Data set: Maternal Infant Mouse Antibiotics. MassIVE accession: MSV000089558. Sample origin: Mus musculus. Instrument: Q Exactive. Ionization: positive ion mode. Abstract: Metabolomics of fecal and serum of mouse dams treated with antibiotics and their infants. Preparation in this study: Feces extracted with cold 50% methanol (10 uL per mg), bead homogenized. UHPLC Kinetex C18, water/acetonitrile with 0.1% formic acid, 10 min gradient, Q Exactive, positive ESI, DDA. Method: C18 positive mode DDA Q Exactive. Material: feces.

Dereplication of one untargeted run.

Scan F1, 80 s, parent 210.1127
large: m/z 96.045 [C5H6NO+] 105.034 [C7H5O+] 149.060 [C9H9O2+] 210.113 [C11H16NO3+ precursor]
small: m/z 69.070 [C5H9+] 150.063
Annotation: Ion formula C11H16NO3+; adduct and structure open. Confidence 0.96.
Chance of each structure for C11H15NO3 [M+H]+: N,N-bis(2-hydroxyethyl)benzamide, O=C(c1ccccc1)N(CCO)CCO: 0.22; none of these: 0.78

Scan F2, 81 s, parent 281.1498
large: m/z 147.092 [C9H11N2+] 281.150 [C14H21N2O4+ precursor]
small: m/z 69.034 [C4H5O+] 70.065 [C4H8N+] 84.081 [C5H10N+] 86.097 [C5H12N+] 88.076 [C4H10NO+] 100.076 [C5H10NO+] 120.081 [C8H10N+] 121.065 [C8H9O+] 134.097 [C9H12N+] 137.060 [C8H9O2+] 138.022 148.095 162.055 [C9H8NO2+] 166.086 [C9H12NO2+] 184.060 [C8H10NO4+] 195.113 [C10H15N2O2+] 207.150 [C12H19N2O+] 263.139 [C14H19N2O3+] 264.159 266.925
Annotation: Ion formula probably C14H21N2O4+. Confidence 0.53.

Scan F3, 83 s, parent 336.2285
large: m/z 206.118 [C12H16NO2+] 336.229 [C18H30N3O3+ precursor]
small: m/z 107.049 [C7H7O+] 114.092 [C6H12NO+] 149.060 [C9H9O2+] 207.121 258.124 276.135
Annotation: Ion C18H30N3O3+, likely [M+H]+ of C18H29N3O3; structure open. Likely class: Phenols. Confidence 0.95.
Chance of each structure for C18H29N3O3 [M+H]+: CC(=O)NCCCCNCCCNC(=O)CCc1ccc(O)cc1 (in silico): 0.22; none of these: 0.78

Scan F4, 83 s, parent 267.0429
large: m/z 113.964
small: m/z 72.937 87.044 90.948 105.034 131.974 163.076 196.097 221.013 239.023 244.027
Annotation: Unknown.

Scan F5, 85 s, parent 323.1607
large: m/z 144.081 [C10H10N+]
small: m/z 145.084 162.055 [C9H8NO2+] 174.076 [C7H12NO4+] 185.108 [C12H13N2+] 258.113 [C15H16NO3+] 276.123 [C15H18NO4+] 288.123 [C16H18NO4+] 305.150 [C16H21N2O4+] 323.161 [C16H23N2O5+ precursor]
Annotation: Ion C16H23N2O5+, likely [M+H]+ of C16H22N2O5; structure open. Confidence 0.96.
Chance of each structure for C16H22N2O5 [M+H]+: OCC1OC(O)C(NCCc2c[nH]c3ccccc23)C(O)C1O (in silico): 0.07; NCCc1cn(C2OC(CO)C(O)C(O)C2O)c2ccccc12: 0.06; OCC1OC(NCCc2c[nH]c3ccccc23)C(O)C(O)C1O (in silico): 0.03; none of these: 0.84

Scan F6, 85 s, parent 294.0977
large: m/z 69.034 [C4H5O+] 162.055 [C9H8NO2+] 276.087 [C14H14NO5+]
small: m/z 84.081 [C5H10N+] 86.097 120.081 [C8H10N+] 136.076 [C8H10NO+] 163.059 166.087 [C9H12NO2+] 190.050 [C10H8NO3+] 221.129 236.985 248.092 [C13H14NO4+] 261.097 267.883
Annotation: Ion C14H16NO6+, likely [M+H]+ of C14H15NO6; structure open. Confidence 0.72.

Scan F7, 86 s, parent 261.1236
large: m/z 70.066 [C4H8N+] 146.060 [C9H8NO+] 188.071 [C11H10NO2+] 239.023
small: m/z 84.045 [C4H6NO+] 101.060 [C5H9O2+] 109.065 [C7H9O+] 121.065 [C8H9O+] 132.081 [C9H10N+] 136.076 [C8H10NO+] 144.081 [C10H10N+] 147.064 189.074 198.113 207.102 [C12H15O3+] 209.154 215.119 [C13H15N2O+] 221.013 238.930 243.113 [C14H15N2O2+] 257.033 261.124 [C14H17N2O3+ precursor]
Annotation: Ion formula C14H17N2O3+; adduct and structure open. Confidence 1.00.

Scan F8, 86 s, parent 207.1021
large: m/z 105.070 [C8H9+] 119.086 [C9H11+] 129.070 [C10H9+] 143.086 [C11H11+] 147.081 [C10H11O+] 162.055
small: m/z 67.055 [C5H7+] 84.960 87.044 [C4H7O2+] 91.054 [C7H7+] 105.034 [C7H5O+] 117.070 [C9H9+] 148.084 149.060 [C9H9O2+] 161.096 [C11H13O+] 163.059 165.091 [C10H13O2+] 171.081 [C12H11O+] 178.050 184.970 189.091 [C12H13O2+] 207.102 [C12H15O3+ precursor]
Annotation: Ion formula C12H15O3+; adduct and structure open. Confidence 1.00.
Chance of each structure for C12H14O3 [M+H]+: CC(=O)C=CC=CC=CC1CCC(=O)O1 (in silico): 0.06; 1,5,5a,6,7,8a,9,9a-octahydroazuleno[6,7-b]furan-2,8-dione, O=C1CC2CC3C(=O)CCC3CC=C2O1: 0.06; none of these: 0.88

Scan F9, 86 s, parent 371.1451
large: m/z 72.081 [C4H10N+] 164.071 [C9H10NO2+] 182.082 [C9H12NO3+] 188.071 [C11H10NO2+] 205.098 [C11H13N2O2+] 292.130
small: m/z 60.045 [C2H6NO+] 70.066 [C4H8N+] 84.081 [C5H10N+] 86.097 [C5H12N+] 115.050 [C4H7N2O2+] 116.071 [C5H10NO2+] 121.065 [C8H9O+] 127.039 [C6H7O3+] 130.065 [C9H8N+] 130.086 [C6H12NO2+] 132.081 [C9H10N+] 136.076 [C8H10NO+] 144.081 [C10H10N+] 162.055 [C9H8NO2+] 246.124 318.097 [C16H16NO6+]
Annotation: Ion formula C16H23N2O8+; adduct and structure open. Confidence 0.94.

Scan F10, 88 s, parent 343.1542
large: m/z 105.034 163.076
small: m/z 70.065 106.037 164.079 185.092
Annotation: Unknown.

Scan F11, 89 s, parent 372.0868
large: m/z 188.071 [C11H10NO2+] 205.098 [C11H13N2O2+] 292.129 [C14H18N3O4+]
small: m/z 60.045 [C2H6NO+] 70.065 [C4H8N+] 72.081 [C4H10N+] 84.081 [C5H10N+] 86.097 [C5H12N+] 115.050 [C4H7N2O2+] 121.065 [C8H9O+] 130.065 [C9H8N+] 132.081 [C9H10N+] 146.060 [C9H8NO+] 159.092 [C10H11N2+] 163.076 [C10H11O2+] 164.071 [C9H10NO2+] 189.074 206.101 246.124 [C13H16N3O2+] 293.133 326.038 326.069
Annotation: Ion C14H18N3O7S+, likely [M+H]+ of C14H17N3O7S; structure open. Likely class: Carboxylic acids and derivatives. Confidence 0.94.
Chance of each structure for C14H17N3O7S [M+H]+: NC(COS(=O)(=O)O)C(=O)NC(Cc1c[nH]c2ccccc12)C(=O)O (in silico): 0.21; none of these: 0.79

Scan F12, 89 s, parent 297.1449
large: m/z 297.145 [C14H21N2O5+ precursor]
small: m/z 70.066 [C4H8N+] 84.081 [C5H10N+] 86.097 [C5H12N+] 97.076 [C5H9N2+] 107.049 [C7H7O+] 108.044 [C6H6NO+] 114.092 [C6H12NO+] 126.055 [C6H8NO2+] 136.076 [C8H10NO+] 137.079 138.055 [C7H8NO2+] 163.043 166.050 [C8H8NO3+] 179.071 [C10H11O3+] 191.118 [C11H15N2O+] 196.097 [C10H14NO3+] 197.129 [C10H17N2O2+] 232.924 233.093 [C12H13N2O3+] 251.103 [C12H15N2O4+] 251.139 [C13H19N2O3+]
Annotation: Ion C14H21N2O5+, likely [M+H]+ of C14H20N2O5; structure open. Confidence 0.80.

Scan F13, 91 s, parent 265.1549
large: m/z 120.081 [C8H10N+]
small: m/z 105.034 121.084 122.071 163.075 221.129 256.941 265.154 [C14H21N2O3+ precursor]
Annotation: [M+H]+ of C14H20N2O3. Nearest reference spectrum Phenylalanylvaline, CC(C)C(NC(=O)C(N)Cc1ccccc1)C(=O)O; the fit is partial, so an isomer is as likely.

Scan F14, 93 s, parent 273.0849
large: m/z 273.085 [C12H14N2NaO4+ precursor]
small: m/z 70.065 [C4H8N+] 84.081 [C5H10N+] 86.097 87.044 [C4H7O2+] 90.977 95.086 [C7H11+] 98.097 [C6H12N+] 105.070 [C8H9+] 109.065 [C7H9O+] 116.071 [C5H10NO2+] 116.107 121.065 [C8H9O+] 123.080 [C8H11O+] 133.065 [C9H9O+] 176.073 186.091 [C12H12NO+] 193.134 203.070 [C12H11O3+] 225.124 232.923 239.091
Annotation: Ion formula C12H14N2NaO4+; adduct and structure open. Another ion of the same compound would help confirm this. Confidence 0.97.

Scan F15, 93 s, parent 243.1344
large: m/z 98.060 [C5H8NO+] 126.055 [C6H8NO2+] 197.129 [C10H17N2O2+]
small: m/z 70.065 [C4H8N+] 72.081 [C4H10N+] 84.081 [C5H10N+] 86.097 [C5H12N+] 95.086 [C7H11+] 99.064 101.006 111.044 [C6H7O2+] 119.086 [C9H11+] 121.065 [C8H9O+] 123.092 [C7H11N2+] 129.102 [C6H13N2O+] 134.097 [C9H12N+] 165.091 [C10H13O2+] 171.095 172.079 198.058 207.102 243.134 [C11H19N2O4+ precursor]
Annotation: Ion C11H19N2O4+, likely [M+H]+ of C11H18N2O4; structure open. Confidence 0.91.
Chance of each structure for C11H18N2O4 [M+H]+: CC(C)C(NC(=O)CN1CCCC1=O)C(=O)O: 0.08; CC(C)C(NC(=O)C1CCCN1C=O)C(=O)O (in silico): 0.05; none of these: 0.87

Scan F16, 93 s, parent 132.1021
large: m/z 86.097 [C5H12N+]
small: m/z 62.930 72.937 87.100 106.992 113.964 114.092 [C6H12NO+] 121.966 125.003 132.102 [C6H14NO2+ precursor]
Annotation: Ion C6H14NO2+, likely [M+H]+ of C6H13NO2; structure open. Confidence 0.97.
Chance of each structure for C6H13NO2 [M+H]+: Leucine, CC(C)CC(N)C(=O)O: 0.14; Isoleucine, CCC(C)C(N)C(=O)O: 0.12; Norleucine, CCCCC(N)C(=O)O: 0.05; none of these: 0.69

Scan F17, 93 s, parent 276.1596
large: m/z 176.107 [C11H14NO+] 276.160 [C16H22NO3+ precursor]
small: m/z 55.055 [C4H7+] 72.081 [C4H10N+] 83.049 [C5H7O+] 84.081 [C5H10N+] 101.060 [C5H9O2+] 111.044 [C6H7O2+] 120.081 [C8H10N+] 130.065 [C9H8N+] 158.097 [C11H12N+] 168.081 177.111 186.092 [C12H12NO+] 188.071 [C11H10NO2+] 193.134 195.092 197.891 218.081 [C12H12NO3+] 241.097 242.081 253.881
Annotation: Ion formula C16H22NO3+; adduct and structure open. Confidence 0.94.

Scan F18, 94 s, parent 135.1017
large: m/z 59.050 [C3H7O+] 73.065 [C4H9O+] 91.054
small: m/z 55.935 72.937 73.029 [C3H5O2+] 74.024 74.069 74.953 79.054 85.052 89.060 [C4H9O2+] 90.948 95.036 97.008 106.065 106.087 106.992 113.047 118.065 125.003 131.058
Annotation: Ion C6H15O3+, likely [M+H]+ of C6H14O3; structure open. Confidence 0.98.

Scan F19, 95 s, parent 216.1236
large: m/z 86.060 [C4H8NO+] 87.044 [C4H7O2+] 104.071 [C4H10NO2+] 111.044 [C6H7O2+] 113.060 [C6H9O2+] 155.070 [C8H11O3+] 172.116 173.081 [C8H13O4+] 216.123 [C10H18NO4+ precursor]
small: m/z 55.055 [C4H7+] 67.055 [C5H7+] 70.066 [C4H8N+] 72.081 [C4H10N+] 86.097 [C5H12N+] 95.049 [C6H7O+] 95.086 [C7H11+] 137.060 [C8H9O2+] 172.097 [C8H14NO3+] 181.086 [C10H13O3+] 183.101 192.978 198.113 [C10H16NO3+]
Annotation: Ion formula C10H18NO4+; adduct and structure open. Confidence 1.00.

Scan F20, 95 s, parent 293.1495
large: m/z 120.081 [C8H10N+] 136.076 [C8H10NO+] 144.081 [C10H10N+] 166.087 [C9H12NO2+] 267.883 293.148 [C15H21N2O4+ precursor]
small: m/z 70.066 [C4H8N+] 84.045 [C4H6NO+] 84.081 [C5H10N+] 86.097 [C5H12N+] 101.060 [C5H9O2+] 130.050 [C5H8NO3+] 137.060 [C8H9O2+] 146.061 [C9H8NO+] 147.045 [C9H7O2+] 185.108 [C12H13N2+] 186.092 [C12H12NO+] 194.118 [C11H16NO2+] 246.113 [C14H16NO3+] 275.139 [C15H19N2O3+] 276.124 [C15H18NO4+] 278.114
Annotation: Ion C15H21N2O4+, likely [M+H]+ of C15H20N2O4; structure open. Likely class: Carboxylic acids and derivatives. Confidence 0.78.
